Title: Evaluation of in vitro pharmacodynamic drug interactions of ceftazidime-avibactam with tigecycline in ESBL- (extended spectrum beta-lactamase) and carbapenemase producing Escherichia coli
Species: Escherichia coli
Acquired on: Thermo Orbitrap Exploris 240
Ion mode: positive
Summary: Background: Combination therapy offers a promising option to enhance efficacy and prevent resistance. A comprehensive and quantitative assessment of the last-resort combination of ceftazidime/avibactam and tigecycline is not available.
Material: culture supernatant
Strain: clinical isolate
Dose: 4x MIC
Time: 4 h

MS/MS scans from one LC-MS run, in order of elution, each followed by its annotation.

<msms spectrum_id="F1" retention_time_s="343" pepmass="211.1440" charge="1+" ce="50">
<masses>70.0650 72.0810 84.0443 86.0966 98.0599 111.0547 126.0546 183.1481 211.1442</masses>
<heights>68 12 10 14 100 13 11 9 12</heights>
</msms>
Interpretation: Composition C11H19N2O2+; not identified further.

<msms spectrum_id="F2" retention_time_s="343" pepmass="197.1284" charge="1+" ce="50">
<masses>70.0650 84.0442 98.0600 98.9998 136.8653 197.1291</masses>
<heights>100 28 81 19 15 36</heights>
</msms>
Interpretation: Fragment formulas: 98.0600 C5H8NO+, 84.0442 C4H6NO+, 70.0650 C4H8N+. Composition C10H17N2O2+; not identified further.

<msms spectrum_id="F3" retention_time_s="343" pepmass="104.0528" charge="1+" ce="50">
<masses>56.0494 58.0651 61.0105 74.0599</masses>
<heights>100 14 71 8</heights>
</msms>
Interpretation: Likely formula C4H9NS ([M+H]+, ion C4H10NS+).
Possible structures for C4H9NS [M+H]+ (probability): CSCCC=N (in silico): 0.17; 1-(methylsulfanylmethyl)aziridine, CSCN1CC1: 0.10; N-(methylsulfanylmethyl)ethenamine, C=CNCSC: 0.05; none of these: 0.68
